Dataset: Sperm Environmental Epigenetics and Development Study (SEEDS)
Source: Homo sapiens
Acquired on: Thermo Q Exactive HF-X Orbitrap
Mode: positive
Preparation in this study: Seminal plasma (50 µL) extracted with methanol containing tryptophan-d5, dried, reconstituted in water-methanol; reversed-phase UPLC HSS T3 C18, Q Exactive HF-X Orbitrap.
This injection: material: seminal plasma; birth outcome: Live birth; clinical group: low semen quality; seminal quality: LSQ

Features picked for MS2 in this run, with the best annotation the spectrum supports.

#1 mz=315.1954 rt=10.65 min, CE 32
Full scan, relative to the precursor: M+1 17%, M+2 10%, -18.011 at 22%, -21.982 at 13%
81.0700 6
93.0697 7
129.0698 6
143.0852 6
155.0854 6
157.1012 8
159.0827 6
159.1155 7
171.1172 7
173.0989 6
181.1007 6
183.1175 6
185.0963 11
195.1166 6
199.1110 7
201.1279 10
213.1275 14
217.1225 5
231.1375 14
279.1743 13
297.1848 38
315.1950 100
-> Composition C20H27O3+; not identified further.
Peak assignments: 81.0700 C6H9+; 93.0697 C7H9+; 129.0698 C10H9+ loss of C10H18O3; 143.0852 C11H11+ loss of C9H16O3; 155.0854 C12H11+ loss of C8H16O3; 157.1012 C12H13+ loss of C8H14O3; 171.1172 C13H15+ loss of C7H12O3; 181.1007 C14H13+ loss of C6H14O3; 183.1175 C14H15+ loss of C6H12O3; 185.0963 C13H13O+ loss of C7H14O2; 195.1166 C15H15+ loss of C5H12O3; 199.1110 C14H15O+ loss of C6H12O2; 201.1279 C14H17O+ loss of C6H10O2; 213.1275 C15H17O+ loss of C5H10O2; 217.1225 C14H17O2+ loss of C6H10O; 231.1375 C15H19O2+ loss of C5H8O; 279.1743 C20H23O+ loss of 2 H2O; 297.1848 C20H25O2+ loss of H2O; 315.1950 C20H27O3+ (precursor)

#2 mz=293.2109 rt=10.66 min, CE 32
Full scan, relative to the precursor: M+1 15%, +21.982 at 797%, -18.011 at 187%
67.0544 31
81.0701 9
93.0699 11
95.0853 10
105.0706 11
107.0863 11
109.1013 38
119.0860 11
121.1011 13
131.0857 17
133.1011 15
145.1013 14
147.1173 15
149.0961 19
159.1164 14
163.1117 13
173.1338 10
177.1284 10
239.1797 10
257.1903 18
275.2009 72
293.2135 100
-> Not annotated.

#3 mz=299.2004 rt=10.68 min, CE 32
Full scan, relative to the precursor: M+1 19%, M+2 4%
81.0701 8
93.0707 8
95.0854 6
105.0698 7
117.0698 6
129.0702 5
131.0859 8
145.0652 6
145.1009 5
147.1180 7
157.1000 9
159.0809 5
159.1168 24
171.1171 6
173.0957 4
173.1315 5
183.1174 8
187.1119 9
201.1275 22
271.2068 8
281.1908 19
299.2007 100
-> Composition C20H27O2+; not identified further.
Peak assignments: 81.0701 C6H9+; 93.0707 C7H9+; 95.0854 C7H11+; 105.0698 C8H9+ loss of C12H18O2; 117.0698 C9H9+ loss of C11H18O2; 129.0702 C10H9+ loss of C10H18O2; 131.0859 C10H11+ loss of C10H16O2; 145.0652 C10H9O+ loss of C10H18O; 145.1009 C11H13+ loss of C9H14O2; 159.0809 C11H11O+ loss of C9H16O; 159.1168 C12H15+ loss of C8H12O2; 171.1171 C13H15+ loss of C7H12O2; 173.0957 C12H13O+ loss of C8H14O; 183.1174 C14H15+ loss of C6H12O2; 187.1119 C13H15O+ loss of C7H12O; 201.1275 C14H17O+ loss of C6H10O; 271.2068 C19H27O+ loss of CO; 281.1908 C20H25O+ loss of H2O; 299.2007 C20H27O2+ (precursor)

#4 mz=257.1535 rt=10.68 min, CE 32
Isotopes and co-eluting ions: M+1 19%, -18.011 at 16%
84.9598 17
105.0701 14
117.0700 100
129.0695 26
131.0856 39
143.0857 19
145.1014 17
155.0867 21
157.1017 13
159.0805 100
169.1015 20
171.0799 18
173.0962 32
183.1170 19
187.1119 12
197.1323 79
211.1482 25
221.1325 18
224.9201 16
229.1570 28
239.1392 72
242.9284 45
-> No annotation.

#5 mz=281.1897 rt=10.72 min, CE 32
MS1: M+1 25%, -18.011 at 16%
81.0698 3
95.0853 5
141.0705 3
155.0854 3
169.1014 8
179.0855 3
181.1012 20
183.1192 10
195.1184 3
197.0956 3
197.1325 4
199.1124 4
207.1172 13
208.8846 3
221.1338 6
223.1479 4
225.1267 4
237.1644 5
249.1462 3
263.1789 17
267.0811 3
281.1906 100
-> Best ion formula, uncertain: C20H25O+.
Peak assignments: 81.0698 C6H9+; 95.0853 C7H11+ loss of C13H14O; 141.0705 C11H9+ loss of C9H16O; 155.0854 C12H11+ loss of C8H14O; 169.1014 C13H13+ loss of C7H12O; 179.0855 C14H11+ loss of C6H14O; 181.1012 C14H13+ loss of C6H12O; 197.0956 C14H13O+ loss of C6H12; 197.1325 C15H17+ loss of C5H8O; 199.1124 C14H15O+ loss of C6H10; 207.1172 C16H15+ loss of C4H10O; 223.1479 C17H19+ loss of C3H6O; 225.1267 C16H17O+ loss of C4H8; 237.1644 C18H21+ loss of C2H4O; 263.1789 C20H23+ loss of H2O; 281.1906 C20H25O+ (precursor)

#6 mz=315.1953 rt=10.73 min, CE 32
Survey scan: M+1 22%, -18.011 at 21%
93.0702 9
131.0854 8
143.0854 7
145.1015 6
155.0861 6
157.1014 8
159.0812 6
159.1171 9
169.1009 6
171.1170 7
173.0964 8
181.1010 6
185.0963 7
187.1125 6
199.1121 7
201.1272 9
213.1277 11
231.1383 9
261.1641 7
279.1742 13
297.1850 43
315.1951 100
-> Composition C20H27O3+; not identified further.
Peak assignments: 93.0702 C7H9+; 131.0854 C10H11+ loss of C10H16O3; 143.0854 C11H11+ loss of C9H16O3; 145.1015 C11H13+ loss of C9H14O3; 155.0861 C12H11+ loss of C8H16O3; 157.1014 C12H13+ loss of C8H14O3; 159.0812 C11H11O+ loss of C9H16O2; 159.1171 C12H15+ loss of C8H12O3; 169.1009 C13H13+ loss of C7H14O3; 171.1170 C13H15+ loss of C7H12O3; 173.0964 C12H13O+ loss of C8H14O2; 181.1010 C14H13+ loss of C6H14O3; 185.0963 C13H13O+ loss of C7H14O2; 187.1125 C13H15O+ loss of C7H12O2; 199.1121 C14H15O+ loss of C6H12O2; 201.1272 C14H17O+ loss of C6H10O2; 213.1277 C15H17O+ loss of C5H10O2; 231.1383 C15H19O2+ loss of C5H8O; 261.1641 C20H21+ loss of 3 H2O; 279.1742 C20H23O+ loss of 2 H2O; 297.1850 C20H25O2+ loss of H2O; 315.1951 C20H27O3+ (precursor)

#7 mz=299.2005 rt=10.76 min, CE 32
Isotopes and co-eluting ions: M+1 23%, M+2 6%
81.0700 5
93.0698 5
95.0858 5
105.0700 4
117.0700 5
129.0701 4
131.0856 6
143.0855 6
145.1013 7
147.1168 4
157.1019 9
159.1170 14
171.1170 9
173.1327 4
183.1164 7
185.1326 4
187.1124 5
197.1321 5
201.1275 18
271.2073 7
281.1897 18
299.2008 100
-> Composition C20H27O2+; not identified further.
Peak assignments: 81.0700 C6H9+; 93.0698 C7H9+; 95.0858 C7H11+; 105.0700 C8H9+ loss of C12H18O2; 117.0700 C9H9+ loss of C11H18O2; 129.0701 C10H9+ loss of C10H18O2; 131.0856 C10H11+ loss of C10H16O2; 143.0855 C11H11+ loss of C9H16O2; 145.1013 C11H13+ loss of C9H14O2; 147.1168 C11H15+ loss of C9H12O2; 157.1019 C12H13+ loss of C8H14O2; 159.1170 C12H15+ loss of C8H12O2; 171.1170 C13H15+ loss of C7H12O2; 173.1327 C13H17+ loss of C7H10O2; 183.1164 C14H15+ loss of C6H12O2; 185.1326 C14H17+ loss of C6H10O2; 187.1124 C13H15O+ loss of C7H12O; 197.1321 C15H17+ loss of C5H10O2; 201.1275 C14H17O+ loss of C6H10O; 281.1897 C20H25O+ loss of H2O; 299.2008 C20H27O2+ (precursor)

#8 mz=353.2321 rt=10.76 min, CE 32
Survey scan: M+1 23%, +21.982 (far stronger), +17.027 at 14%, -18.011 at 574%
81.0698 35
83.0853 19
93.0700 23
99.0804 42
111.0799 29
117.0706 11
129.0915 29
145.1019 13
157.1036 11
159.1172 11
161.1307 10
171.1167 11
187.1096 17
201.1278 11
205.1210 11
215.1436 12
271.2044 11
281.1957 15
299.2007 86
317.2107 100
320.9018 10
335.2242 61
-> Composition C20H33O5+; not identified further.
Peak assignments: 81.0698 C6H9+; 83.0853 C6H11+; 93.0700 C7H9+; 99.0804 C6H11O+; 111.0799 C7H11O+; 117.0706 C9H9+; 129.0915 C7H13O2+; 145.1019 C11H13+; 159.1172 C12H15+ loss of C8H18O5; 171.1167 C13H15+ loss of C7H18O5; 299.2007 C20H27O2+ loss of 3 H2O; 317.2107 C20H29O3+ loss of 2 H2O

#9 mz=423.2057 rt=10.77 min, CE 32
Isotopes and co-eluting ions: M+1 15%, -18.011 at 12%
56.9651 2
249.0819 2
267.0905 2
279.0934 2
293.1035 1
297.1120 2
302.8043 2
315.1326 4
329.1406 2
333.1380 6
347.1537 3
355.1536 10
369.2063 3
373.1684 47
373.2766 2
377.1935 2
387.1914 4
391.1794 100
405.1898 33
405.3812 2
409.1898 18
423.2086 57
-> Unassigned.

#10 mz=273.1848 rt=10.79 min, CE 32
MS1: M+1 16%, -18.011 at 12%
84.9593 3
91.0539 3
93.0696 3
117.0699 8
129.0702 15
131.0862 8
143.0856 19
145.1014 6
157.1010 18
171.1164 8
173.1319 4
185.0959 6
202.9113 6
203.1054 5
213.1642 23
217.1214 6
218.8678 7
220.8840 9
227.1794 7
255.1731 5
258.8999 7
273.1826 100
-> No annotation.

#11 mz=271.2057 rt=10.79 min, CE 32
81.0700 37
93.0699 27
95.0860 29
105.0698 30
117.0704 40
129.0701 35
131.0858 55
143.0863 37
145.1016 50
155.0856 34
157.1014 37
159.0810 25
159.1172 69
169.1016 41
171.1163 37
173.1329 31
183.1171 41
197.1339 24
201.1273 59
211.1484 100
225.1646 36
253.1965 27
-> Composition C19H27O+; not identified further.
Peak assignments: 81.0700 C6H9+ loss of C13H18O; 93.0699 C7H9+ loss of C12H18O; 95.0860 C7H11+ loss of C12H16O; 105.0698 C8H9+ loss of C11H18O; 117.0704 C9H9+ loss of C10H18O; 129.0701 C10H9+ loss of C9H18O; 131.0858 C10H11+ loss of C9H16O; 143.0863 C11H11+ loss of C8H16O; 145.1016 C11H13+ loss of C8H14O; 155.0856 C12H11+ loss of C7H16O; 157.1014 C12H13+ loss of C7H14O; 159.0810 C11H11O+ loss of C8H16; 159.1172 C12H15+ loss of C7H12O; 169.1016 C13H13+ loss of C6H14O; 171.1163 C13H15+ loss of C6H12O; 173.1329 C13H17+ loss of C6H10O; 183.1171 C14H15+ loss of C5H12O; 201.1273 C14H17O+ loss of C5H10; 211.1484 C16H19+ loss of C3H8O; 225.1646 C17H21+ loss of C2H6O

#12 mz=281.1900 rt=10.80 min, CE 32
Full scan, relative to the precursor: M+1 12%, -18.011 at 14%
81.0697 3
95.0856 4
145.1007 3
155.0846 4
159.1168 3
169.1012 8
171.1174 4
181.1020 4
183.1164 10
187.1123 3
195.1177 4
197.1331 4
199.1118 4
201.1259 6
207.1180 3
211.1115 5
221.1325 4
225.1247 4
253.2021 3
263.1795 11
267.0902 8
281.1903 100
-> Composition C20H25O+; not identified further.
Peak assignments: 81.0697 C6H9+; 95.0856 C7H11+ loss of C13H14O; 145.1007 C11H13+ loss of C9H12O; 159.1168 C12H15+ loss of C8H10O; 169.1012 C13H13+ loss of C7H12O; 171.1174 C13H15+ loss of C7H10O; 181.1020 C14H13+ loss of C6H12O; 183.1164 C14H15+ loss of C6H10O; 187.1123 C13H15O+ loss of C7H10; 195.1177 C15H15+ loss of C5H10O; 197.1331 C15H17+ loss of C5H8O; 199.1118 C14H15O+ loss of C6H10; 211.1115 C15H15O+ loss of C5H10; 221.1325 C17H17+ loss of C3H8O; 263.1795 C20H23+ loss of H2O; 281.1903 C20H25O+ (precursor)

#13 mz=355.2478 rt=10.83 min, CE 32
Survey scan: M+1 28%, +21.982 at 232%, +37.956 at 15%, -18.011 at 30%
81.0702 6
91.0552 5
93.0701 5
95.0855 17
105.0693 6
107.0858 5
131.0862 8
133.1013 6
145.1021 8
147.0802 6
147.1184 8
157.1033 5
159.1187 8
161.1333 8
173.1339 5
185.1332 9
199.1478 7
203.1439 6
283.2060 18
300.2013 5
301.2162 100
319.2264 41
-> Composition C20H35O5+; not identified further.
Chance of each structure for C20H34O5 [M+H]+: 6% CC1CCC2(CO)C(C(=O)O)=CCCC2C1(C)CCC(CO)CCO; 5% dinoprost, CCCCCC(O)C=CC1C(O)CC(O)C1CC=CCCCC(=O)O; 89% none of these
Peak assignments: 81.0702 C6H9+; 91.0552 C7H7+; 93.0701 C7H9+; 95.0855 C7H11+; 105.0693 C8H9+; 107.0858 C8H11+; 131.0862 C10H11+; 133.1013 C10H13+; 145.1021 C11H13+; 147.0802 C10H11O+; 161.1333 C12H17+ loss of C8H18O5; 185.1332 C14H17+ loss of C6H18O5; 283.2060 C20H27O+ loss of H8O4; 301.2162 C20H29O2+ loss of 3 H2O; 319.2264 C20H31O3+ loss of 2 H2O

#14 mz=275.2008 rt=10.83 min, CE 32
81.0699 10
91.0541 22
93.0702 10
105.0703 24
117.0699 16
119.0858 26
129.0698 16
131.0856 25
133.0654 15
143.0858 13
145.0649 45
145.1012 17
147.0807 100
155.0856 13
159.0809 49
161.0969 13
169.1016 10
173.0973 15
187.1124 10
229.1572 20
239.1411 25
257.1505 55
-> Composition C18H27O2+; not identified further.
Peak assignments: 81.0699 C6H9+ loss of C12H18O2; 91.0541 C7H7+ loss of C11H20O2; 93.0702 C7H9+ loss of C11H18O2; 105.0703 C8H9+ loss of C10H18O2; 117.0699 C9H9+ loss of C9H18O2; 119.0858 C9H11+ loss of C9H16O2; 129.0698 C10H9+ loss of C8H18O2; 131.0856 C10H11+ loss of C8H16O2; 133.0654 C9H9O+ loss of C9H18O; 143.0858 C11H11+ loss of C7H16O2; 145.0649 C10H9O+ loss of C8H18O; 145.1012 C11H13+ loss of C7H14O2; 147.0807 C10H11O+ loss of C8H16O; 159.0809 C11H11O+ loss of C7H16O; 161.0969 C11H13O+ loss of C7H14O; 187.1124 C13H15O+ loss of C5H12O

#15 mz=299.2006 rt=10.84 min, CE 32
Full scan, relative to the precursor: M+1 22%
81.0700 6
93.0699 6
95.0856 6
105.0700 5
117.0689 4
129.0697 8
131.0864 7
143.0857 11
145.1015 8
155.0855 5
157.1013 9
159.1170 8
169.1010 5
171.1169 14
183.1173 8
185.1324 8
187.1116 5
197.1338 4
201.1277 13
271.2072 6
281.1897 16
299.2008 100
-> Composition C20H27O2+; not identified further.
Peak assignments: 81.0700 C6H9+; 93.0699 C7H9+; 95.0856 C7H11+; 105.0700 C8H9+ loss of C12H18O2; 129.0697 C10H9+ loss of C10H18O2; 131.0864 C10H11+ loss of C10H16O2; 143.0857 C11H11+ loss of C9H16O2; 145.1015 C11H13+ loss of C9H14O2; 155.0855 C12H11+ loss of C8H16O2; 157.1013 C12H13+ loss of C8H14O2; 159.1170 C12H15+ loss of C8H12O2; 169.1010 C13H13+ loss of C7H14O2; 171.1169 C13H15+ loss of C7H12O2; 183.1173 C14H15+ loss of C6H12O2; 185.1324 C14H17+ loss of C6H10O2; 187.1116 C13H15O+ loss of C7H12O; 201.1277 C14H17O+ loss of C6H10O; 281.1897 C20H25O+ loss of H2O; 299.2008 C20H27O2+ (precursor)

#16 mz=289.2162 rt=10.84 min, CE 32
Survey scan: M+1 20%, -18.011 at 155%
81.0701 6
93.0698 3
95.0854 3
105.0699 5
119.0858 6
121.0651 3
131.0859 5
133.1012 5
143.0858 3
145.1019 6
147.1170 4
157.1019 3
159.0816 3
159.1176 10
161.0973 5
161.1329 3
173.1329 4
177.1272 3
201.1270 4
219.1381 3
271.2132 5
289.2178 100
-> Composition C19H29O2+; not identified further.
Peak assignments: 81.0701 C6H9+; 93.0698 C7H9+ loss of C12H20O2; 95.0854 C7H11+ loss of C12H18O2; 105.0699 C8H9+ loss of C11H20O2; 119.0858 C9H11+ loss of C10H18O2; 121.0651 C8H9O+ loss of C11H20O; 131.0859 C10H11+ loss of C9H18O2; 133.1012 C10H13+ loss of C9H16O2; 143.0858 C11H11+ loss of C8H18O2; 145.1019 C11H13+ loss of C8H16O2; 147.1170 C11H15+ loss of C8H14O2; 157.1019 C12H13+ loss of C7H16O2; 159.1176 C12H15+ loss of C7H14O2; 161.1329 C12H17+ loss of C7H12O2; 173.1329 C13H17+ loss of C6H12O2; 177.1272 C12H17O+ loss of C7H12O; 201.1270 C14H17O+ loss of C5H12O; 219.1381 C14H19O2+ loss of C5H10; 289.2178 C19H29O2+ (precursor)

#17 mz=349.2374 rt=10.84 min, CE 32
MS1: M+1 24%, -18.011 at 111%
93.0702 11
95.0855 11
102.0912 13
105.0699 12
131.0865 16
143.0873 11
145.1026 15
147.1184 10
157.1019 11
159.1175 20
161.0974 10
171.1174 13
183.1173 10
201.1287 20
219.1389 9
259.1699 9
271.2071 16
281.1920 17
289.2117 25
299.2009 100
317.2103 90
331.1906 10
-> Composition C21H33O4+; not identified further.
Peak assignments: 93.0702 C7H9+; 95.0855 C7H11+; 105.0699 C8H9+; 131.0865 C10H11+; 157.1019 C12H13+ loss of C9H20O4; 159.1175 C12H15+ loss of C9H18O4; 171.1174 C13H15+ loss of C8H18O4; 183.1173 C14H15+ loss of C7H18O4; 219.1389 C14H19O2+ loss of C7H14O2; 259.1699 C17H23O2+ loss of C4H10O2; 299.2009 C20H27O2+ loss of CH6O2; 317.2103 C20H29O3+ loss of CH4O

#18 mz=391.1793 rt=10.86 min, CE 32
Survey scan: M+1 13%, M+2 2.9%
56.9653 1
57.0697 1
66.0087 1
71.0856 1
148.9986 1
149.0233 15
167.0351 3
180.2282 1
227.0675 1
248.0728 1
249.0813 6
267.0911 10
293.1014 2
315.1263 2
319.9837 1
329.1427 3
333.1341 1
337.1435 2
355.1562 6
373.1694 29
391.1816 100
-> No annotation.

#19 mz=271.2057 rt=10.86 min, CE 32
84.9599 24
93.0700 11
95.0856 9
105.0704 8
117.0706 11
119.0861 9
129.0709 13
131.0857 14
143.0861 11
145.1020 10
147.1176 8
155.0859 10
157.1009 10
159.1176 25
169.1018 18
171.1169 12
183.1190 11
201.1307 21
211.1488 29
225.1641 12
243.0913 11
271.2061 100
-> Composition C19H27O+; not identified further.
Peak assignments: 93.0700 C7H9+ loss of C12H18O; 95.0856 C7H11+ loss of C12H16O; 105.0704 C8H9+ loss of C11H18O; 117.0706 C9H9+ loss of C10H18O; 119.0861 C9H11+ loss of C10H16O; 129.0709 C10H9+ loss of C9H18O; 131.0857 C10H11+ loss of C9H16O; 143.0861 C11H11+ loss of C8H16O; 145.1020 C11H13+ loss of C8H14O; 147.1176 C11H15+ loss of C8H12O; 155.0859 C12H11+ loss of C7H16O; 157.1009 C12H13+ loss of C7H14O; 159.1176 C12H15+ loss of C7H12O; 169.1018 C13H13+ loss of C6H14O; 171.1169 C13H15+ loss of C6H12O; 211.1488 C16H19+ loss of C3H8O; 225.1641 C17H21+ loss of C2H6O; 271.2061 C19H27O+ (precursor)

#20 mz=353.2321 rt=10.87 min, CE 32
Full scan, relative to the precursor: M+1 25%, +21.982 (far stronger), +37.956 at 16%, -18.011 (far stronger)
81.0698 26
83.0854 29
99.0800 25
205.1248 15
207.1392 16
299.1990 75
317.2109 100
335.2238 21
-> Composition C20H33O5+; not identified further.
Peak assignments: 81.0698 C6H9+; 83.0854 C6H11+; 99.0800 C6H11O+; 317.2109 C20H29O3+ loss of 2 H2O

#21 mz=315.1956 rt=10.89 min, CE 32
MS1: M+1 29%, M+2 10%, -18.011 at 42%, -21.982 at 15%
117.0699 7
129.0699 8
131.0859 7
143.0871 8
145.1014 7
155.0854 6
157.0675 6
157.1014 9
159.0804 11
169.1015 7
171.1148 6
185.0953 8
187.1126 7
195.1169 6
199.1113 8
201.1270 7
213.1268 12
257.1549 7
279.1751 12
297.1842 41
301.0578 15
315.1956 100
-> Composition C20H27O3+; not identified further.
Chance of each structure for C20H28O4 [M+H-H2O]+: 15% PGB3 (LMFA03010141), CCC=CCC(O)C=CC1=C(CC=CCCCC(=O)O)C(=O)CC1; 85% none of these
Peak assignments: 117.0699 C9H9+ loss of C11H18O3; 129.0699 C10H9+ loss of C10H18O3; 131.0859 C10H11+ loss of C10H16O3; 145.1014 C11H13+ loss of C9H14O3; 155.0854 C12H11+ loss of C8H16O3; 157.1014 C12H13+ loss of C8H14O3; 159.0804 C11H11O+ loss of C9H16O2; 169.1015 C13H13+ loss of C7H14O3; 185.0953 C13H13O+ loss of C7H14O2; 187.1126 C13H15O+ loss of C7H12O2; 195.1169 C15H15+ loss of C5H12O3; 199.1113 C14H15O+ loss of C6H12O2; 201.1270 C14H17O+ loss of C6H10O2; 213.1268 C15H17O+ loss of C5H10O2; 279.1751 C20H23O+ loss of 2 H2O; 297.1842 C20H25O2+ loss of H2O; 315.1956 C20H27O3+ (precursor)

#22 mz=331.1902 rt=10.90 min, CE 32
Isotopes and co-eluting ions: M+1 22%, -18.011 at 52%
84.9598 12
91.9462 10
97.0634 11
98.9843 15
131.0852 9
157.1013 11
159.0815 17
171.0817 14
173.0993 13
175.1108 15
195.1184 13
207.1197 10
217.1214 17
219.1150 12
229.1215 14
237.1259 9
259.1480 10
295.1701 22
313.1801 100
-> Composition C20H27O4+; not identified further.
Peak assignments: 131.0852 C10H11+; 157.1013 C12H13+ loss of C8H14O4; 159.0815 C11H11O+ loss of C9H16O3; 259.1480 C20H19+ loss of H8O4; 295.1701 C20H23O2+ loss of 2 H2O; 313.1801 C20H25O3+ loss of H2O

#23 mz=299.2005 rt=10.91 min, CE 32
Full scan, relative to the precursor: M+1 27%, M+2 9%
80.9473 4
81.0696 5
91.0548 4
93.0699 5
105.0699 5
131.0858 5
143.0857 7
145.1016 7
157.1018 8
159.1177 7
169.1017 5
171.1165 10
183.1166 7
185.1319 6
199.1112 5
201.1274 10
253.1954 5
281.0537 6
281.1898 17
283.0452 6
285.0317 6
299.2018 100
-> Composition C20H27O2+; not identified further.
Chance of each structure for C20H30O4 [M+H-2H2O]+: 12% Prostaglandin J2, CCCCCC(O)C=CC1C(=O)C=CC1CC=CCCCC(=O)O; 88% none of these
Peak assignments: 81.0696 C6H9+; 91.0548 C7H7+; 93.0699 C7H9+; 105.0699 C8H9+ loss of C12H18O2; 131.0858 C10H11+ loss of C10H16O2; 143.0857 C11H11+ loss of C9H16O2; 145.1016 C11H13+ loss of C9H14O2; 157.1018 C12H13+ loss of C8H14O2; 159.1177 C12H15+ loss of C8H12O2; 169.1017 C13H13+ loss of C7H14O2; 171.1165 C13H15+ loss of C7H12O2; 183.1166 C14H15+ loss of C6H12O2; 185.1319 C14H17+ loss of C6H10O2; 199.1112 C14H15O+ loss of C6H12O; 201.1274 C14H17O+ loss of C6H10O; 253.1954 C19H25+ loss of CH2O2; 281.1898 C20H25O+ loss of H2O; 299.2018 C20H27O2+ (precursor)

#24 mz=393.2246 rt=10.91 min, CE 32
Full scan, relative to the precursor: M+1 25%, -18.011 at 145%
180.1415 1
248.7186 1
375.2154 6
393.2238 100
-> Composition C20H34NaO6+; not identified further.
Chance of each structure for C20H34O6 [M+Na]+: 34% 6-keto-PGF1a, CCCCCC(O)C=CC1C(O)CC(O)C1CC(=O)CCCCC(=O)O; 6% grayanotoxin III, CC1(O)CC23CC(O)C4(O)C(CC(O)C4(C)C)C(C)(O)C2CCC1C3O; 4% Kalmanol, CC1(O)CC2(O)CC(O)C3(O)C(CC(O)C3(C)C)C(C)(O)C3CCC1C32; 56% none of these
Peak assignments: 375.2154 C20H32NaO5+ loss of H2O; 393.2238 C20H34NaO6+ (precursor)

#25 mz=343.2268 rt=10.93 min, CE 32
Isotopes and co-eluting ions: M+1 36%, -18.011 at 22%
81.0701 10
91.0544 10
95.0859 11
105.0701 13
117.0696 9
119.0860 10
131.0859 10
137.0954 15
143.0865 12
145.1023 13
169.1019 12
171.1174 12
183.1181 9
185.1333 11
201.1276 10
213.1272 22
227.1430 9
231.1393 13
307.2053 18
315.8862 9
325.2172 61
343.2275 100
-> Composition C22H31O3+; not identified further.
Peak assignments: 81.0701 C6H9+; 91.0544 C7H7+; 95.0859 C7H11+; 105.0701 C8H9+; 117.0696 C9H9+; 119.0860 C9H11+; 131.0859 C10H11+; 137.0954 C9H13O+; 143.0865 C11H11+; 169.1019 C13H13+ loss of C9H18O3; 171.1174 C13H15+ loss of C9H16O3; 185.1333 C14H17+ loss of C8H14O3; 201.1276 C14H17O+ loss of C8H14O2; 213.1272 C15H17O+ loss of C7H14O2; 227.1430 C16H19O+ loss of C6H12O2; 307.2053 C22H27O+ loss of 2 H2O; 325.2172 C22H29O2+ loss of H2O; 343.2275 C22H31O3+ (precursor)
